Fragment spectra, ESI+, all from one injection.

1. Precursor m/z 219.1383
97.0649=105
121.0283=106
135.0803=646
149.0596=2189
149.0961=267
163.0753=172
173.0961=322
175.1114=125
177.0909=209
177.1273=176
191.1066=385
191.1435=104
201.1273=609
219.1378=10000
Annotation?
The ion is C14H19O2+. tR 9.5 min.
Peaks: 97.0649 C6H9O+ loss of C8H10O | 121.0283 C7H5O2+ loss of C7H14 | 135.0803 C9H11O+ loss of C5H8O | 149.0596 C9H9O2+ loss of C5H10 | 149.0961 C10H13O+ loss of C4H6O | 163.0753 C10H11O2+ loss of C4H8 | 173.0961 C12H13O+ loss of C2H6O | 175.1114 C12H15O+ loss of C2H4O | 177.0909 C11H13O2+ loss of C3H6 | 177.1273 C12H17O+ loss of C2H2O | 191.1066 C12H15O2+ loss of C2H4 | 191.1435 C13H19O+ loss of CO | 201.1273 C14H17O+ loss of H2O | 219.1378 C14H19O2+ (precursor)

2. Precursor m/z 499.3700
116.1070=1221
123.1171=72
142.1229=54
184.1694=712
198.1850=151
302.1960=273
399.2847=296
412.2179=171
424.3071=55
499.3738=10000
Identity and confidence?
Ion C27H51N2O6+, likely [M+H]+ of C27H50N2O6; structure open. tR 9.5 min.
Peaks: 116.1070 C6H14NO+ | 123.1171 C9H15+ | 142.1229 C8H16NO+ | 184.1694 C11H22NO+ | 198.1850 C12H24NO+ | 302.1960 C15H28NO5+ loss of C12H23NO | 399.2847 C21H39N2O5+ loss of C6H12O | 424.3071 C24H42NO5+ loss of C3H9NO | 499.3738 C27H51N2O6+ (precursor)

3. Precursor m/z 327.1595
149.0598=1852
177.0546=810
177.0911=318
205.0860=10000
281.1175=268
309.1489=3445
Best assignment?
The ion is C20H23O4+. Class: Organooxygen compounds. tR 9.7 min.
Peaks: 149.0598 C9H9O2+ loss of C11H14O2 | 177.0546 C10H9O3+ loss of C10H14O | 205.0860 C12H13O3+ loss of C8H10O | 309.1489 C20H21O3+ loss of H2O

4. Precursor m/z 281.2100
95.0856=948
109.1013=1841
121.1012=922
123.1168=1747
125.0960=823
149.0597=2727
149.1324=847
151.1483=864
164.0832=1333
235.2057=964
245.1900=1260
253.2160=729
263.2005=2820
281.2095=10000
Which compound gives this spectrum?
The ion is C17H29O3+. tR 9.8 min.
Peaks: 95.0856 C7H11+ loss of C10H18O3 | 109.1013 C8H13+ loss of C9H16O3 | 121.1012 C9H13+ loss of C8H16O3 | 123.1168 C9H15+ loss of C8H14O3 | 125.0960 C8H13O+ loss of C9H16O2 | 149.0597 C9H9O2+ loss of C8H20O | 149.1324 C11H17+ loss of C6H12O3 | 151.1483 C11H19+ loss of C6H10O3 | 164.0832 C10H12O2+• | 235.2057 C16H27O+ loss of CH2O2 | 245.1900 C17H25O+ loss of 2 H2O | 253.2160 C16H29O2+ loss of CO | 263.2005 C17H27O2+ loss of H2O | 281.2095 C17H29O3+ (precursor)

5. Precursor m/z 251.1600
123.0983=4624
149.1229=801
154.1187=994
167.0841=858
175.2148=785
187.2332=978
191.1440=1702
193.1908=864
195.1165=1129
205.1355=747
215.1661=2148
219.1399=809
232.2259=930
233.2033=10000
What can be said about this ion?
Unknown. tR 10.1 min.

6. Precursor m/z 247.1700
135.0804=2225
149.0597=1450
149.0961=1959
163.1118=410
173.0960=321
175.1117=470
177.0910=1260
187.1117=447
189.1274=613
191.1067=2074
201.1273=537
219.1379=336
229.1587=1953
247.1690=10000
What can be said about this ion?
The ion is C16H23O2+. tR 10.3 min.
Peaks: 135.0804 C9H11O+ loss of C7H12O | 149.0597 C9H9O2+ loss of C7H14 | 149.0961 C10H13O+ loss of C6H10O | 163.1118 C11H15O+ loss of C5H8O | 173.0960 C12H13O+ loss of C4H10O | 175.1117 C12H15O+ loss of C4H8O | 177.0910 C11H13O2+ loss of C5H10 | 187.1117 C13H15O+ loss of C3H8O | 189.1274 C13H17O+ loss of C3H6O | 191.1067 C12H15O2+ loss of C4H8 | 201.1273 C14H17O+ loss of C2H6O | 219.1379 C14H19O2+ loss of C2H4 | 229.1587 C16H21O+ loss of H2O | 247.1690 C16H23O2+ (precursor)

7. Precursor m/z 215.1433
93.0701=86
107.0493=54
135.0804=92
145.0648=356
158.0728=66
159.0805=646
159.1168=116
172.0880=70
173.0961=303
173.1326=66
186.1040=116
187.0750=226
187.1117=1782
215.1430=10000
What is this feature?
The ion is C15H19O+. tR 10.3 min.
Peaks: 93.0701 C7H9+ loss of C8H10O | 135.0804 C9H11O+ loss of C6H8 | 145.0648 C10H9O+ loss of C5H10 | 159.0805 C11H11O+ loss of C4H8 | 159.1168 C12H15+ loss of C3H4O | 173.0961 C12H13O+ loss of C3H6 | 187.1117 C13H15O+ loss of C2H4 | 215.1430 C15H19O+ (precursor)

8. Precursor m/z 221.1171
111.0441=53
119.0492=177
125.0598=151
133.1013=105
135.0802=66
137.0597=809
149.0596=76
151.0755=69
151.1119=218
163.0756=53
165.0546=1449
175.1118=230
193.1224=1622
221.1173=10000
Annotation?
The ion is C13H17O3+. tR 10.7 min.
Peaks: 119.0492 C8H7O+ loss of C5H10O2 | 125.0598 C7H9O2+ loss of C6H8O | 133.1013 C10H13+ loss of C3H4O3 | 135.0802 C9H11O+ loss of C4H6O2 | 137.0597 C8H9O2+ loss of C5H8O | 149.0596 C9H9O2+ loss of C4H8O | 151.0755 C9H11O2+ loss of C4H6O | 151.1119 C10H15O+ loss of C3H2O2 | 165.0546 C9H9O3+ loss of C4H8 | 175.1118 C12H15O+ loss of CH2O2 | 193.1224 C12H17O2+ loss of CO | 221.1173 C13H17O3+ (precursor)

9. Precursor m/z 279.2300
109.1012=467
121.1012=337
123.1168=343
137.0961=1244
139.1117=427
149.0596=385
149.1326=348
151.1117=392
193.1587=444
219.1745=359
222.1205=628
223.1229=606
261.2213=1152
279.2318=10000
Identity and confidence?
The ion is C18H31O2+. tR 10.9 min.
Peaks: 109.1012 C8H13+ loss of C10H18O2 | 121.1012 C9H13+ loss of C9H18O2 | 123.1168 C9H15+ loss of C9H16O2 | 137.0961 C9H13O+ loss of C9H18O | 139.1117 C9H15O+ loss of C9H16O | 149.1326 C11H17+ loss of C7H14O2 | 151.1117 C10H15O+ loss of C8H16O | 193.1587 C13H21O+ loss of C5H10O | 219.1745 C15H23O+ loss of C3H8O | 261.2213 C18H29O+ loss of H2O | 279.2318 C18H31O2+ (precursor)

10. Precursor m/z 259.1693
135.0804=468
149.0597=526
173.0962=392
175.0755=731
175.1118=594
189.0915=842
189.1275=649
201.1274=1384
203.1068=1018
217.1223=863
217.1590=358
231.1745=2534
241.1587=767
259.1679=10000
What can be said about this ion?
The ion is C17H23O2+. tR 11.0 min.
Peaks: 135.0804 C9H11O+ loss of C8H12O | 149.0597 C9H9O2+ loss of C8H14 | 173.0962 C12H13O+ loss of C5H10O | 175.0755 C11H11O2+ loss of C6H12 | 175.1118 C12H15O+ loss of C5H8O | 189.0915 C12H13O2+ loss of C5H10 | 189.1275 C13H17O+ loss of C4H6O | 201.1274 C14H17O+ loss of C3H6O | 203.1068 C13H15O2+ loss of C4H8 | 217.1223 C14H17O2+ loss of C3H6 | 217.1590 C15H21O+ loss of C2H2O | 231.1745 C16H23O+ loss of CO | 241.1587 C17H21O+ loss of H2O | 259.1679 C17H23O2+ (precursor)

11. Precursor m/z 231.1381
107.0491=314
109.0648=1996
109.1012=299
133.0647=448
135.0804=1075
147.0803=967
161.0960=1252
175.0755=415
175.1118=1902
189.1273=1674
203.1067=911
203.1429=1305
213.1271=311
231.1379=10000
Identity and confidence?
The ion is C15H19O2+. tR 11.1 min.
Peaks: 107.0491 C7H7O+ loss of C8H12O | 109.0648 C7H9O+ loss of C8H10O | 109.1012 C8H13+ loss of C7H6O2 | 133.0647 C9H9O+ loss of C6H10O | 135.0804 C9H11O+ loss of C6H8O | 147.0803 C10H11O+ loss of C5H8O | 161.0960 C11H13O+ loss of C4H6O | 175.0755 C11H11O2+ loss of C4H8 | 175.1118 C12H15O+ loss of C3H4O | 189.1273 C13H17O+ loss of C2H2O | 203.1067 C13H15O2+ loss of C2H4 | 203.1429 C14H19O+ loss of CO | 213.1271 C15H17O+ loss of H2O | 231.1379 C15H19O2+ (precursor)

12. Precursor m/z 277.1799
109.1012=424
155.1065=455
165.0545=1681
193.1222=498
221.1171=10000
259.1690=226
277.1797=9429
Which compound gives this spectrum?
The ion is C17H25O3+. tR 11.1 min.
Peaks: 109.1012 C8H13+ loss of C9H12O3 | 155.1065 C9H15O2+ loss of C8H10O | 165.0545 C9H9O3+ loss of C8H16 | 193.1222 C12H17O2+ loss of C5H8O | 221.1171 C13H17O3+ loss of C4H8 | 277.1797 C17H25O3+ (precursor)

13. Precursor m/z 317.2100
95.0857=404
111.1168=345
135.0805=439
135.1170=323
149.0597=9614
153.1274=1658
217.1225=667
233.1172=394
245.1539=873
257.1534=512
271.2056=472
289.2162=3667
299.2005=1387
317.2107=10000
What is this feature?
The ion is C20H29O3+. tR 11.4 min.
Peaks: 95.0857 C7H11+ | 135.0805 C9H11O+ loss of C11H18O2 | 149.0597 C9H9O2+ loss of C11H20O | 153.1274 C10H17O+ loss of C10H12O2 | 217.1225 C14H17O2+ loss of C6H12O | 233.1172 C14H17O3+ loss of C6H12 | 245.1539 C16H21O2+ loss of C4H8O | 257.1534 C17H21O2+ loss of C3H8O | 271.2056 C19H27O+ loss of CH2O2 | 289.2162 C19H29O2+ loss of CO | 299.2005 C20H27O2+ loss of H2O | 317.2107 C20H29O3+ (precursor)

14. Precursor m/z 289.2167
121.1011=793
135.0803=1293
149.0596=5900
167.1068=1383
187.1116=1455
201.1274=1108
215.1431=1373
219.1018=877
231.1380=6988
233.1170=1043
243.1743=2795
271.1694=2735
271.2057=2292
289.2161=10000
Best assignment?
The ion is C19H29O2+. tR 11.8 min.
Peaks: 121.1011 C9H13+ loss of C10H16O2 | 135.0803 C9H11O+ loss of C10H18O | 149.0596 C9H9O2+ loss of C10H20 | 167.1068 C10H15O2+ loss of C9H14 | 187.1116 C13H15O+ loss of C6H14O | 201.1274 C14H17O+ loss of C5H12O | 215.1431 C15H19O+ loss of C4H10O | 231.1380 C15H19O2+ loss of C4H10 | 243.1743 C17H23O+ loss of C2H6O | 271.2057 C19H27O+ loss of H2O | 289.2161 C19H29O2+ (precursor)

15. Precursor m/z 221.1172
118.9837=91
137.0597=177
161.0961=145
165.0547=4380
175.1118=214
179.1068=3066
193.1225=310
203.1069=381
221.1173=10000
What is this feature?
The ion is C13H17O3+. tR 12.0 min.
Peaks: 137.0597 C8H9O2+ loss of C5H8O | 165.0547 C9H9O3+ loss of C4H8 | 175.1118 C12H15O+ loss of CH2O2 | 179.1068 C11H15O2+ loss of C2H2O | 193.1225 C12H17O2+ loss of CO | 203.1069 C13H15O2+ loss of H2O | 221.1173 C13H17O3+ (precursor)

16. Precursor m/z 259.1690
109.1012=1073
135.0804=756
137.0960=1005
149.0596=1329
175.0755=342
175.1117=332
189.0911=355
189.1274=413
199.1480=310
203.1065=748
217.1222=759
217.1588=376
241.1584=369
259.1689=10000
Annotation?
The ion is C17H23O2+. Another ion of the same compound would help confirm this. tR 12.1 min.
Peaks: 109.1012 C8H13+ loss of C9H10O2 | 135.0804 C9H11O+ loss of C8H12O | 137.0960 C9H13O+ loss of C8H10O | 149.0596 C9H9O2+ loss of C8H14 | 175.0755 C11H11O2+ loss of C6H12 | 175.1117 C12H15O+ loss of C5H8O | 189.0911 C12H13O2+ loss of C5H10 | 189.1274 C13H17O+ loss of C4H6O | 199.1480 C15H19+ loss of C2H4O2 | 203.1065 C13H15O2+ loss of C4H8 | 217.1222 C14H17O2+ loss of C3H6 | 217.1588 C15H21O+ loss of C2H2O | 241.1584 C17H21O+ loss of H2O | 259.1689 C17H23O2+ (precursor)

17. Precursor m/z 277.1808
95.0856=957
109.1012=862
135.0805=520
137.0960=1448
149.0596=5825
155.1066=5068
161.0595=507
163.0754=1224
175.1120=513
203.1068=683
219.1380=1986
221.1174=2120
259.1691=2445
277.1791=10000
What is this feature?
Ion C17H25O3+, likely [M+H]+ of C17H24O3; structure open. tR 12.1 min.
Peaks: 95.0856 C7H11+ loss of C10H14O3 | 109.1012 C8H13+ loss of C9H12O3 | 135.0805 C9H11O+ loss of C8H14O2 | 137.0960 C9H13O+ loss of C8H12O2 | 149.0596 C9H9O2+ loss of C8H16O | 155.1066 C9H15O2+ loss of C8H10O | 161.0595 C10H9O2+ loss of C7H16O | 163.0754 C10H11O2+ loss of C7H14O | 175.1120 C12H15O+ loss of C5H10O2 | 203.1068 C13H15O2+ loss of C4H10O | 219.1380 C14H19O2+ loss of C3H6O | 221.1174 C13H17O3+ loss of C4H8 | 259.1691 C17H23O2+ loss of H2O | 277.1791 C17H25O3+ (precursor)

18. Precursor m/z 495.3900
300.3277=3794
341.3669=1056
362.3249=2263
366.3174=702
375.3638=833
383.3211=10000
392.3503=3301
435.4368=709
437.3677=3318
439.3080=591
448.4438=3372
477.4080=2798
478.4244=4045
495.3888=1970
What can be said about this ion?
No confident match or formula. tR 12.4 min.

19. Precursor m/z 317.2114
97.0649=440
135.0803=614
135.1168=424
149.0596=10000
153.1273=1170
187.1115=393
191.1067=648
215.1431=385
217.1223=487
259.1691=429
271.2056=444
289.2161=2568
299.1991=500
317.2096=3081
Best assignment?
The ion is C20H29O3+. tR 12.5 min.
Peaks: 97.0649 C6H9O+ | 135.0803 C9H11O+ loss of C11H18O2 | 135.1168 C10H15+ loss of C10H14O3 | 149.0596 C9H9O2+ loss of C11H20O | 153.1273 C10H17O+ loss of C10H12O2 | 191.1067 C12H15O2+ loss of C8H14O | 217.1223 C14H17O2+ loss of C6H12O | 259.1691 C17H23O2+ loss of C3H6O | 271.2056 C19H27O+ loss of CH2O2 | 289.2161 C19H29O2+ loss of CO | 299.1991 C20H27O2+ loss of H2O | 317.2096 C20H29O3+ (precursor)

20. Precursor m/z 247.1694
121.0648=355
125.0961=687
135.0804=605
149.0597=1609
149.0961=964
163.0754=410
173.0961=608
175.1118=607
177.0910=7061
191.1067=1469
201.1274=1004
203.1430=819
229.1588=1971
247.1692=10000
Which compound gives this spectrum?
The ion is C16H23O2+. tR 12.8 min.
Peaks: 121.0648 C8H9O+ loss of C8H14O | 125.0961 C8H13O+ loss of C8H10O | 135.0804 C9H11O+ loss of C7H12O | 149.0597 C9H9O2+ loss of C7H14 | 149.0961 C10H13O+ loss of C6H10O | 163.0754 C10H11O2+ loss of C6H12 | 173.0961 C12H13O+ loss of C4H10O | 175.1118 C12H15O+ loss of C4H8O | 177.0910 C11H13O2+ loss of C5H10 | 191.1067 C12H15O2+ loss of C4H8 | 201.1274 C14H17O+ loss of C2H6O | 203.1430 C14H19O+ loss of C2H4O | 229.1588 C16H21O+ loss of H2O | 247.1692 C16H23O2+ (precursor)

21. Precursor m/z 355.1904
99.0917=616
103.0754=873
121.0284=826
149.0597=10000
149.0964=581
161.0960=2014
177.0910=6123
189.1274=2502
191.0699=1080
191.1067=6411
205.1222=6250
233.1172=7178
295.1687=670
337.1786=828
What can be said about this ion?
The ion is C22H27O4+. tR 12.8 min.
Peaks: 103.0754 C5H11O2+ | 121.0284 C7H5O2+ | 149.0597 C9H9O2+ | 149.0964 C10H13O+ | 161.0960 C11H13O+ loss of C11H14O3 | 177.0910 C11H13O2+ loss of C11H14O2 | 189.1274 C13H17O+ loss of C9H10O3 | 191.0699 C11H11O3+ loss of C11H16O | 191.1067 C12H15O2+ loss of C10H12O2 | 205.1222 C13H17O2+ loss of C9H10O2 | 233.1172 C14H17O3+ loss of C8H10O | 295.1687 C20H23O2+ loss of C2H4O2 | 337.1786 C22H25O3+ loss of H2O

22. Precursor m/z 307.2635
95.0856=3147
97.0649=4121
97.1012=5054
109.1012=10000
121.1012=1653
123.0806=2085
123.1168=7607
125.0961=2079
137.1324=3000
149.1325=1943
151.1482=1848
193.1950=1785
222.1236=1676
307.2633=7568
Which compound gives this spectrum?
Ion C20H35O2+, likely [M+H]+ of C20H34O2; structure open. tR 13.0 min.
Peaks: 95.0856 C7H11+ | 97.0649 C6H9O+ | 97.1012 C7H13+ | 109.1012 C8H13+ loss of C12H22O2 | 121.1012 C9H13+ loss of C11H22O2 | 123.0806 C8H11O+ loss of C12H24O | 123.1168 C9H15+ loss of C11H20O2 | 125.0961 C8H13O+ loss of C12H22O | 137.1324 C10H17+ loss of C10H18O2 | 149.1325 C11H17+ loss of C9H18O2 | 151.1482 C11H19+ loss of C9H16O2 | 193.1950 C14H25+ loss of C6H10O2 | 307.2633 C20H35O2+ (precursor)

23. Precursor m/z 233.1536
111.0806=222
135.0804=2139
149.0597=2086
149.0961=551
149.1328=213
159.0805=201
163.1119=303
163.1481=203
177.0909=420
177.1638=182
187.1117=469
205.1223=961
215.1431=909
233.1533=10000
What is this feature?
The ion is C15H21O2+. tR 13.3 min.
Peaks: 111.0806 C7H11O+ loss of C8H10O | 135.0804 C9H11O+ loss of C6H10O | 149.0597 C9H9O2+ loss of C6H12 | 149.0961 C10H13O+ loss of C5H8O | 149.1328 C11H17+ loss of C4H4O2 | 159.0805 C11H11O+ loss of C4H10O | 163.1119 C11H15O+ loss of C4H6O | 163.1481 C12H19+ loss of C3H2O2 | 177.0909 C11H13O2+ loss of C4H8 | 177.1638 C13H21+ loss of C2O2 | 187.1117 C13H15O+ loss of C2H6O | 205.1223 C13H17O2+ loss of C2H4 | 215.1431 C15H19O+ loss of H2O | 233.1533 C15H21O2+ (precursor)

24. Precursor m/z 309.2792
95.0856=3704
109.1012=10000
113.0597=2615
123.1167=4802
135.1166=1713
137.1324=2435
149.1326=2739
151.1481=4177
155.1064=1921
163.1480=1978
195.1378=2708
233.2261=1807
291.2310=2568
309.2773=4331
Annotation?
Ion C20H37O2+, likely [M+H]+ of C20H36O2; structure open. tR 13.6 min.
Peaks: 95.0856 C7H11+ | 109.1012 C8H13+ | 113.0597 C6H9O2+ loss of C14H28 | 123.1167 C9H15+ loss of C11H22O2 | 135.1166 C10H15+ loss of C10H22O2 | 137.1324 C10H17+ loss of C10H20O2 | 149.1326 C11H17+ loss of C9H20O2 | 151.1481 C11H19+ loss of C9H18O2 | 155.1064 C9H15O2+ loss of C11H22 | 163.1480 C12H19+ loss of C8H18O2 | 195.1378 C12H19O2+ loss of C8H18 | 233.2261 C17H29+ loss of C3H8O2 | 309.2773 C20H37O2+ (precursor)

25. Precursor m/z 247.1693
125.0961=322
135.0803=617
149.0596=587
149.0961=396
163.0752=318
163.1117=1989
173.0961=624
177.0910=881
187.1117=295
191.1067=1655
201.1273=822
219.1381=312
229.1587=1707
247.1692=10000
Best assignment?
Ion C16H23O2+, likely [M+H]+ of C16H22O2; structure open. tR 13.8 min.
Peaks: 125.0961 C8H13O+ loss of C8H10O | 135.0803 C9H11O+ loss of C7H12O | 149.0596 C9H9O2+ loss of C7H14 | 149.0961 C10H13O+ loss of C6H10O | 163.0752 C10H11O2+ loss of C6H12 | 163.1117 C11H15O+ loss of C5H8O | 173.0961 C12H13O+ loss of C4H10O | 177.0910 C11H13O2+ loss of C5H10 | 187.1117 C13H15O+ loss of C3H8O | 191.1067 C12H15O2+ loss of C4H8 | 201.1273 C14H17O+ loss of C2H6O | 219.1381 C14H19O2+ loss of C2H4 | 229.1587 C16H21O+ loss of H2O | 247.1692 C16H23O2+ (precursor)

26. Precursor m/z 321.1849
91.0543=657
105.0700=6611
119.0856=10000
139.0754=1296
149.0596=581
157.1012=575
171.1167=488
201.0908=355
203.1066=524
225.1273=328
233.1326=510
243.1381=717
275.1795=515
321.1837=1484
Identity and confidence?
The ion is C22H25O2+. tR 13.9 min.
Peaks: 91.0543 C7H7+ | 105.0700 C8H9+ | 119.0856 C9H11+ | 139.0754 C8H11O2+ loss of C14H14 | 149.0596 C9H9O2+ loss of C13H16 | 157.1012 C12H13+ loss of C10H12O2 | 171.1167 C13H15+ loss of C9H10O2 | 203.1066 C13H15O2+ loss of C9H10 | 233.1326 C18H17+ loss of C4H8O2 | 243.1381 C16H19O2+ loss of C6H6 | 275.1795 C21H23+ loss of CH2O2 | 321.1837 C22H25O2+ (precursor)

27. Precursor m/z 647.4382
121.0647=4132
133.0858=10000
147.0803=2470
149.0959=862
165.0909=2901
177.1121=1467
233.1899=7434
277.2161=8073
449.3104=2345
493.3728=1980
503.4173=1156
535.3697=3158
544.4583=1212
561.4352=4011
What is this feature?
Ion C34H63O11+, likely [M+H]+ of C34H62O11; structure open. tR 14.0 min.
Peaks: 121.0647 C8H9O+ | 133.0858 C6H13O3+ | 147.0803 C10H11O+ | 149.0959 C10H13O+ | 165.0909 C10H13O2+ | 177.1121 C8H17O4+ | 233.1899 C16H25O+ | 277.2161 C18H29O2+ | 449.3104 C23H45O8+ loss of C11H18O3 | 493.3728 C26H53O8+ loss of C8H10O3 | 561.4352 C31H61O8+ loss of C3H2O3
Ranked candidates for C34H62O11 [M+H]+: Oxtoxynol-10, CC(C)(C)CC(C)(C)c1ccc(OCCOCCOCCOCCOCCOCCOCCOCCOCCOCCO)cc1 (45%) | CCCCCCCCc1ccc(OCCOCCOCCOCCOCCOCCOCCOCCOCCOCCO)cc1 (10%) | CC(C)(C)CC(C)(C)c1ccccc1OCCOCCOCCOCCOCCOCCOCCOCCOCCOCCO (4%) | none of these (41%)

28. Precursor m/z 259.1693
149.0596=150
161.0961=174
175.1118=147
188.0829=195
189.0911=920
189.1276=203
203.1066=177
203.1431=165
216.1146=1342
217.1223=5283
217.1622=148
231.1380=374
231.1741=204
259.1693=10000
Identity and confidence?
The ion is C17H23O2+. tR 14.1 min.
Peaks: 189.0911 C12H13O2+ loss of C5H10 | 216.1146 C14H16O2+• | 217.1223 C14H17O2+ loss of C3H6 | 231.1380 C15H19O2+ loss of C2H4 | 259.1693 C17H23O2+ (precursor)

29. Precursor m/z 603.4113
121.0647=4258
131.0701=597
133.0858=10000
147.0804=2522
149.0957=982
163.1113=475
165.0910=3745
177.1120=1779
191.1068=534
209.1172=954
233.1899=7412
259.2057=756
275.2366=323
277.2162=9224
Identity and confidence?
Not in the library, but it fragments like Nonoxynol-9 (CCCCCCCCCc1ccc(OCCOCCOCCOCCOCCOCCOCCOCCOCCO)cc1) offset by -14.0157 = -CH2. That gives C32H58O10 ([M+H]+). Likely change: one CH2 fewer (demethylated form or lower homolog). The scaffold is a hypothesis. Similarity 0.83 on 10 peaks. tR 14.2 min.
Peaks: 121.0647 C8H9O+ | 133.0858 C6H13O3+ | 147.0804 C10H11O+ | 165.0910 C10H13O2+ | 177.1120 C8H17O4+ | 209.1172 C12H17O3+ | 233.1899 C16H25O+ | 277.2162 C18H29O2+

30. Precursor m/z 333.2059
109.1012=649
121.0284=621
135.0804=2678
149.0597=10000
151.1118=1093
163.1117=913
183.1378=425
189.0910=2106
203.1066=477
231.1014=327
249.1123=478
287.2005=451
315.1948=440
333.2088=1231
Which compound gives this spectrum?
The ion is C20H29O4+. tR 14.2 min.
Peaks: 109.1012 C8H13+ | 121.0284 C7H5O2+ | 135.0804 C9H11O+ loss of C11H18O3 | 149.0597 C9H9O2+ loss of C11H20O2 | 151.1118 C10H15O+ loss of C10H14O3 | 163.1117 C11H15O+ loss of C9H14O3 | 183.1378 C11H19O2+ loss of C9H10O2 | 189.0910 C12H13O2+ loss of C8H16O2 | 203.1066 C13H15O2+ loss of C7H14O2 | 249.1123 C14H17O4+ loss of C6H12 | 287.2005 C19H27O2+ loss of CH2O2 | 315.1948 C20H27O3+ loss of H2O | 333.2088 C20H29O4+ (precursor)

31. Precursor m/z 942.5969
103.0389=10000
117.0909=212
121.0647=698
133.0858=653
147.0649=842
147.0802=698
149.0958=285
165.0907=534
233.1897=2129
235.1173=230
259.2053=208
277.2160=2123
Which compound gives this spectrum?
Ion C46H88NO18+, likely [M+NH4]+ of C46H84O18; structure open. tR 14.4 min.
Peaks: 103.0389 C4H7O3+ | 121.0647 C8H9O+ | 133.0858 C6H13O3+ | 147.0649 C6H11O4+ | 147.0802 C10H11O+ | 165.0907 C10H13O2+ | 233.1897 C16H25O+ | 277.2160 C18H29O2+
Ranked candidates for C46H84O18 [M+NH4]+: CCCCCCCCc1ccc(OCCOCCOCCOCCOCCOCCOCCOCCOCCOCCOCCOCCOCCOCCOCCOCC(=O)O)cc1 (31%) | CC(C)(C)CC(C)(C)c1ccc(OCCOCCOCCOCCOCCOCCOCCOCCOCCOCCOCCOCCOCCOCCOCCOCC(=O)O)cc1 (in silico) (12%) | none of these (57%)

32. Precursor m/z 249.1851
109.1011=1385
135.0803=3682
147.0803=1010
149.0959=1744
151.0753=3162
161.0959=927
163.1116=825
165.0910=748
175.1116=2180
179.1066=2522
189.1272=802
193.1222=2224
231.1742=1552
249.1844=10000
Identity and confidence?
Ion C16H25O2+, likely [M+H]+ of C16H24O2; structure open. tR 14.5 min.
Peaks: 109.1011 C8H13+ loss of C8H12O2 | 135.0803 C9H11O+ loss of C7H14O | 147.0803 C10H11O+ loss of C6H14O | 149.0959 C10H13O+ loss of C6H12O | 151.0753 C9H11O2+ loss of C7H14 | 161.0959 C11H13O+ loss of C5H12O | 163.1116 C11H15O+ loss of C5H10O | 165.0910 C10H13O2+ loss of C6H12 | 175.1116 C12H15O+ loss of C4H10O | 179.1066 C11H15O2+ loss of C5H10 | 189.1272 C13H17O+ loss of C3H8O | 193.1222 C12H17O2+ loss of C4H8 | 231.1742 C16H23O+ loss of H2O | 249.1844 C16H25O2+ (precursor)

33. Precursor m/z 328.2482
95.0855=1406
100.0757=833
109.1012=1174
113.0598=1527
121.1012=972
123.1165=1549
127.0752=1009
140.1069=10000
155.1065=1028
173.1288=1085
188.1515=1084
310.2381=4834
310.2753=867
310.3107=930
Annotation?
Ion formula probably C18H34NO4+. tR 14.8 min.
Peaks: 95.0855 C7H11+ | 100.0757 C5H10NO+ | 109.1012 C8H13+ | 113.0598 C6H9O2+ | 121.1012 C9H13+ | 123.1165 C9H15+ | 127.0752 C7H11O2+ | 140.1069 C8H14NO+ loss of C10H20O3 | 155.1065 C9H15O2+ loss of C9H19NO2 | 310.2381 C18H32NO3+ loss of H2O

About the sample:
Source: Homo sapiens
Mass spectrometer: LTQ Orbitrap Velos
Sample metadata: treatment: mock infection; method: lipidomics LC-MS/MS positive mode, HSS T3 column, LTQ Orbitrap Velos; time: 36 h; material: primary human airway epithelial cells
Data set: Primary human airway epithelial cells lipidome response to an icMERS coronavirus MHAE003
